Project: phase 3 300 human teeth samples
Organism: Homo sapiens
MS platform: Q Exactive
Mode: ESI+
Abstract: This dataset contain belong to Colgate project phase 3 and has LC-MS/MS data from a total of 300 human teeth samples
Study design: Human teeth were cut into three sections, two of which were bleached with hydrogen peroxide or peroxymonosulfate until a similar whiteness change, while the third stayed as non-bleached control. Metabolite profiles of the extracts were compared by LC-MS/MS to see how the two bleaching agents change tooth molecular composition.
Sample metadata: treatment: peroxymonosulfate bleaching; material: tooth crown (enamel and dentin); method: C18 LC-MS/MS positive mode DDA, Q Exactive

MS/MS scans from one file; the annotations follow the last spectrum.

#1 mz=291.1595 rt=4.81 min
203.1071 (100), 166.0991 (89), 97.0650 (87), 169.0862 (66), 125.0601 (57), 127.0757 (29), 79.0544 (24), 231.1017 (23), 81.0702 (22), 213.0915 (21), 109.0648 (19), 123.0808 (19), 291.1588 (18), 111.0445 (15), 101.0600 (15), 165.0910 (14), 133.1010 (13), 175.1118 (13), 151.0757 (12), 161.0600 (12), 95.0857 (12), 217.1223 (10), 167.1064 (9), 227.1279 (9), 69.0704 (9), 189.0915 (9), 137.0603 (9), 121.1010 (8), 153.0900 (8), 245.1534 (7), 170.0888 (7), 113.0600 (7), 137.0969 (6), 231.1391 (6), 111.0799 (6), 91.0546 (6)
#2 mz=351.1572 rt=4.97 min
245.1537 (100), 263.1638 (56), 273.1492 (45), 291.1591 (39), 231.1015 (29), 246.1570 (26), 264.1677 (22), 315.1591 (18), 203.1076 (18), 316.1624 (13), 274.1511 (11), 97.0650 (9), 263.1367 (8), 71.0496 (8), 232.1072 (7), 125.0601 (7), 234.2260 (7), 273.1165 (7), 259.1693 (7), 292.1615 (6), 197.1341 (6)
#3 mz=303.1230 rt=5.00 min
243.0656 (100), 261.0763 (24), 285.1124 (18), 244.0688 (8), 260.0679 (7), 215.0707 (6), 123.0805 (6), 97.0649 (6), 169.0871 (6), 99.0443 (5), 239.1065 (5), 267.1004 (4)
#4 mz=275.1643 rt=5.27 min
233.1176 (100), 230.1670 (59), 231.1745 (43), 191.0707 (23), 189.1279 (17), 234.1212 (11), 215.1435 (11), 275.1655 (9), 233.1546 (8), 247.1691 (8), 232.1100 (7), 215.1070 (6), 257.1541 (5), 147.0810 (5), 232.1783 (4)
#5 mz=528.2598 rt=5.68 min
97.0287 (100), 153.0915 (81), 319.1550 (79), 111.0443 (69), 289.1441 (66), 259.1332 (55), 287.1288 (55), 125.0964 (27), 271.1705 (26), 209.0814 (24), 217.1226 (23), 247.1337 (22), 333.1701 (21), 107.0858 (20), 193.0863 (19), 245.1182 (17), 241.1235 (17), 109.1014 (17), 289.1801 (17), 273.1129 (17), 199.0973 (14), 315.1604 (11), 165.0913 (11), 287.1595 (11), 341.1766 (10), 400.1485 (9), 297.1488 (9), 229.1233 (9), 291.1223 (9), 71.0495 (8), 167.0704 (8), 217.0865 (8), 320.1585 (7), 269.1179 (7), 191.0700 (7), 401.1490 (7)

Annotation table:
1 (291.1595): Ion C17H23O4+, likely [M+H]+ of C17H22O4; structure open.
Peaks: 291.1588 = C17H23O4+ precursor | 245.1534 = C16H21O2+ | 231.1391 = C15H19O2+ | 231.1017 = C14H15O3+ | 227.1279 = C12H19O4+ | 217.1223 = C14H17O2+ | 213.0915 = C14H13O2+ | 203.1071 = C13H15O2+ | 189.0915 = C12H13O2+ | 175.1118 = C12H15O+ | 169.0862 = C9H13O3+ | 167.1064 = C10H15O2+ | 166.0991 = C10H14O2+• | 165.0910 = C10H13O2+ | 161.0600 = C10H9O2+ | 151.0757 = C9H11O2+ | 137.0969 = C9H13O+ | 137.0603 = C8H9O2+ | 133.1010 = C10H13+ | 127.0757 = C7H11O2+ | 125.0601 = C7H9O2+ | 121.1010 = C9H13+ | 113.0600 = C6H9O2+ | 111.0799 = C7H11O+ | 111.0445 = C6H7O2+ | 109.0648 = C7H9O+ | 101.0600 = C5H9O2+ | 97.0650 = C6H9O+ | 95.0857 = C7H11+ | 91.0546 = C7H7+ | 81.0702 = C6H9+ | 79.0544 = C6H7+ | 69.0704 = C5H9+
2 (351.1572): Ion C20H24NaO4+, likely [M+Na]+ of C20H24O4; structure open. This ion alone may not settle the call.
Peaks: 315.1591 = C19H23O4+ | 291.1591 = C17H23O4+ | 273.1492 = C17H21O3+ | 259.1693 = C17H23O2+ | 245.1537 = C16H21O2+ | 231.1015 = C14H15O3+ | 203.1076 = C13H15O2+ | 125.0601 = C7H9O2+ | 97.0650 = C6H9O+ | 71.0496 = C4H7O+
3 (303.1230): The ion is C17H19O5+.
Peaks: 285.1124 = C17H17O4+ | 261.0763 = C14H13O5+ | 243.0656 = C14H11O4+ | 239.1065 = C16H15O2+ | 215.0707 = C13H11O3+ | 169.0871 = C9H13O3+ | 99.0443 = C5H7O2+ | 97.0649 = C6H9O+
4 (275.1643): The ion is C17H23O3+.
Peaks: 275.1655 = C17H23O3+ precursor | 257.1541 = C17H21O2+ | 247.1691 = C16H23O2+ | 233.1546 = C15H21O2+ | 233.1176 = C14H17O3+ | 231.1745 = C16H23O+ | 230.1670 = C16H22O+• | 215.1435 = C15H19O+ | 215.1070 = C14H15O2+ | 191.0707 = C11H11O3+ | 189.1279 = C13H17O+ | 147.0810 = C10H11O+
5 (528.2598): Ion C29H38NO8+, likely [M+NH4]+ of C29H34O8; structure open.
Peaks: 341.1766 = C21H25O4+ | 333.1701 = C19H25O5+ | 319.1550 = C18H23O5+ | 315.1604 = C19H23O4+ | 297.1488 = C19H21O3+ | 289.1801 = C18H25O3+ | 289.1441 = C17H21O4+ | 287.1288 = C17H19O4+ | 273.1129 = C16H17O4+ | 271.1705 = C18H23O2+ | 269.1179 = C17H17O3+ | 259.1332 = C16H19O3+ | 247.1337 = C15H19O3+ | 245.1182 = C15H17O3+ | 241.1235 = C16H17O2+ | 229.1233 = C15H17O2+ | 217.1226 = C14H17O2+ | 217.0865 = C13H13O3+ | 209.0814 = C11H13O4+ | 199.0973 = C10H15O4+ | 193.0863 = C11H13O3+ | 191.0700 = C11H11O3+ | 167.0704 = C9H11O3+ | 165.0913 = C10H13O2+ | 153.0915 = C9H13O2+ | 125.0964 = C8H13O+ | 111.0443 = C6H7O2+ | 109.1014 = C8H13+ | 107.0858 = C8H11+ | 97.0287 = C5H5O2+ | 71.0495 = C4H7O+
